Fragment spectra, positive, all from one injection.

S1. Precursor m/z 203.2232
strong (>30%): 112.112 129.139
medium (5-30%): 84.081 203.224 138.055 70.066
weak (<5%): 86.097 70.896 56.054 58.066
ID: Spermine, C10H26N4, [M+H]+, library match (level 2). SMILES NCCCNCCCCNCCCN. It comes off at 1.2 min.

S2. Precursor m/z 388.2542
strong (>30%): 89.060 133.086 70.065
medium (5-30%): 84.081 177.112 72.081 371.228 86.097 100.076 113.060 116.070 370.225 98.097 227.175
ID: Ion formula C16H38NO9+; adduct and structure open. (p = 0.99). It comes off at 2.5 min.

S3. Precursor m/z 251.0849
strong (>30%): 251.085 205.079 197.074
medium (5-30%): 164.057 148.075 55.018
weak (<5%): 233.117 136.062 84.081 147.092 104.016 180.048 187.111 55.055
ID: Main product ions: 205.079 C11H13N2S+, 197.074 C9H13N2OS+, 148.075 C9H10NO+. Ion formula C12H15N2O2S+; adduct and structure open. (p = 0.99). It comes off at 2.5 min.

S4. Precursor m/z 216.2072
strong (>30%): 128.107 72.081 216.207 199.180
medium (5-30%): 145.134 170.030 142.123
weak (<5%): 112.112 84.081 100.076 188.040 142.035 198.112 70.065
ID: C11H26N3O+; most likely C11H25N3O as [M+H]+. No structure assigned. (p = 0.99). It comes off at 0.3 min.
Candidates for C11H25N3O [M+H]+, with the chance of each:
  CCCC(=O)NCCCNCCCCN (in silico) (0.11)
  N-[3-(4-aminobutylamino)propyl]-2-methylpropanamide, CC(C)C(=O)NCCCNCCCCN (in silico) (0.04)
  other (0.85)

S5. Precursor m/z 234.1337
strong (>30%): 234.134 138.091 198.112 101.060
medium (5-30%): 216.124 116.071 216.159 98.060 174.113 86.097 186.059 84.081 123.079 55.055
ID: Fragment formulas: 216.124 C10H18NO4+, 198.112 C10H16NO3+, 138.091 C8H12NO+, 101.060 C5H9O2+. C10H20NO5+; most likely C10H19NO5 as [M+H]+. No structure assigned. (p = 0.96). It comes off at 0.4 min.

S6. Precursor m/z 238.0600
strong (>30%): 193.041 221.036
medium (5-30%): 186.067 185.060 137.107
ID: Not annotated. It comes off at 1.4 min.

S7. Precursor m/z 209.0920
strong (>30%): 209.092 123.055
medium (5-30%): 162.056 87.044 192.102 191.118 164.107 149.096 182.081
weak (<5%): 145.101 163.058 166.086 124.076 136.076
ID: Ion formula C10H13N2O3+; adduct and structure open. (p = 0.93). It comes off at 0.8 min.
Candidates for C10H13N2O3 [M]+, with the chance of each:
  4-(3-carbamoylpyridin-1-ium-1-yl)butanoic acid, NC(=O)c1ccc[n+](CCCC(=O)O)c1 (0.42)
  other (0.58)

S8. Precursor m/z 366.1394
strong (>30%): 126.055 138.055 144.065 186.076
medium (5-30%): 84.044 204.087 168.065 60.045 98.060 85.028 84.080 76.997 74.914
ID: Ion formula C14H24NO10+; adduct and structure open. (p = 1.00). It comes off at 0.2 min.

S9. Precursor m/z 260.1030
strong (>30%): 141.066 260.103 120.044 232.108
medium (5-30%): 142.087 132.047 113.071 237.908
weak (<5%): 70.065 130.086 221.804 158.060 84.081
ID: Assigned ions: 232.108 C12H14N3O2+, 141.066 C6H9N2O2+, 120.044 C7H6NO+, 113.071 C5H9N2O+, 70.065 C4H8N+. Best ion formula, uncertain: C13H14N3O3+. (p = 0.60). It comes off at 1.5 min.

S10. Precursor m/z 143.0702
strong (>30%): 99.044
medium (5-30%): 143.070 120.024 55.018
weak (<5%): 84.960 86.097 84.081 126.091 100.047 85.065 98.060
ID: Ion formula C7H11O3+; adduct and structure open. May be an in-source fragment. (p = 0.99). It comes off at 0.5 min.

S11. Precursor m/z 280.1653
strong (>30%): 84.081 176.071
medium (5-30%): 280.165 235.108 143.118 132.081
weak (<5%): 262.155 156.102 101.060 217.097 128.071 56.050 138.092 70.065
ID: Assigned ions: 262.155 C14H20N3O2+, 235.108 C12H15N2O3+, 176.071 C10H10NO2+, 143.118 C7H15N2O+, 132.081 C9H10N+, 84.081 C5H10N+. Ion formula C14H22N3O3+; adduct and structure open. (p = 0.98). It comes off at 0.5 min.

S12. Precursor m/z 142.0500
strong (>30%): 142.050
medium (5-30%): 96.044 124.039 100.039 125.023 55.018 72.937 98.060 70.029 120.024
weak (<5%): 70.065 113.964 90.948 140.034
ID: Ion formula C6H8NO3+; adduct and structure open. (p = 0.97). It comes off at 0.5 min.

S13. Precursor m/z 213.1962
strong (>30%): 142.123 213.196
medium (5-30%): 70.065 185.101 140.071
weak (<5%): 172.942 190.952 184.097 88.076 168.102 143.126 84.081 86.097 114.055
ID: Ion formula C12H25N2O+; adduct and structure open. (p = 0.92). It comes off at 1.1 min.

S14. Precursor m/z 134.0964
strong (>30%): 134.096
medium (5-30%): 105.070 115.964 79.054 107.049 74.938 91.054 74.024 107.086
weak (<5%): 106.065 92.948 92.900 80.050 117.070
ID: Fragments: 105.070 C8H9+, 79.054 C6H7+. Ion formula C9H12N+; adduct and structure open. (p = 1.00). It comes off at 1.9 min.
Candidates, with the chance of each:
  Tetrahydroisoquinoline, c1ccc2c(c1)CCNC2 as [M+H]+ (0.25)
  4-Hydroxyamphetamine, CC(N)Cc1ccc(O)cc1 as [M+H-H2O]+ (0.07)
  other (0.68)

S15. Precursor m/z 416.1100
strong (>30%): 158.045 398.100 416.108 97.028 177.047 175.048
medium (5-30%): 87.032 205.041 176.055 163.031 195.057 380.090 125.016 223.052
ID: Peaks explained: 398.100 C17H21NO8P+, 380.090 C17H19NO7P+, 223.052 C11H12O3P+, 176.055 C6H10NO5+, 158.045 C6H8NO4+, 97.028 C5H5O2+. Level 4: C17H22NO9P | [M+H]+. It comes off at 0.7 min.

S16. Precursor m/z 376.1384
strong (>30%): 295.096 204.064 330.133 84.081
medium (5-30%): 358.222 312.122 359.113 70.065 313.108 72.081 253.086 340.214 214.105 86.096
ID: Ion formula C19H22NO7+; adduct and structure open. (p = 0.99). It comes off at 2.4 min.

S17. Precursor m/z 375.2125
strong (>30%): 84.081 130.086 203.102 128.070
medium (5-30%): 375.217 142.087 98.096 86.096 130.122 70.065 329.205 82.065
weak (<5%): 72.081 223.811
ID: Best ion formula, uncertain: C17H31N2O7+. This ion alone may not settle the call. (p = 0.57). It comes off at 0.7 min.

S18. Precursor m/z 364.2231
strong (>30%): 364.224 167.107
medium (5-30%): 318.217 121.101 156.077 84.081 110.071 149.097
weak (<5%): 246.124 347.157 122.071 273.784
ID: Assigned ions: 318.217 C18H28N3O2+, 167.107 C10H15O2+, 121.101 C9H13+. C19H30N3O4+; most likely C19H29N3O4 as [M+H]+. No structure assigned. (p = 0.85). It comes off at 0.7 min.

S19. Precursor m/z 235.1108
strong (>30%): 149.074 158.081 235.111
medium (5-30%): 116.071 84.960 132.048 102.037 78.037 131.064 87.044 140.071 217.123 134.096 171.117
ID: C9H19N2O3S+; most likely C9H18N2O3S as [M+H]+. No structure assigned. (p = 0.91). It comes off at 2.4 min.
Candidates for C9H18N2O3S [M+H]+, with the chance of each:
  CC(O)CC(=O)NCCC(=O)NCCS (in silico) (0.13)
  other (0.87)

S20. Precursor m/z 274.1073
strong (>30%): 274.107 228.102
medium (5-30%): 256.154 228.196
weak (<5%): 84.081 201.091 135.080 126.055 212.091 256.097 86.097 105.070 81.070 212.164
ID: C15H16NO4+; most likely C15H15NO4 as [M+H]+. No structure assigned. (p = 0.70). It comes off at 2.7 min.
Candidates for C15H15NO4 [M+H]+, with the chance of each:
  2-[(1,4-dioxonaphthalen-2-yl)amino]-3-methylbutanoic acid, CC(C)C(NC1=CC(=O)c2ccccc2C1=O)C(=O)O (0.08)
  Cc1cc(O)cc(=O)n1C(Cc1ccccc1)C(=O)O (0.04)
  other (0.88)

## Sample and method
Sample origin: Mus musculus
Instrument: Q Exactive
Study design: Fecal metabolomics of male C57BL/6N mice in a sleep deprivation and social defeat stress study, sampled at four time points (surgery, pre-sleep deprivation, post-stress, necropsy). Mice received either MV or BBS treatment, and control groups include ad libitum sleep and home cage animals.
Run details: treatment: BBS (control); extract: methanol-water (1:1); latitude and longitude as deposited: 42.06 N, 87.67 W; sleep: ad libitum; material: stool; method: C18 reverse phase, positive mode, Q Exactive; strain: C57BL/6N; time: surgery
Project: ONR Primary - Stool
Accession: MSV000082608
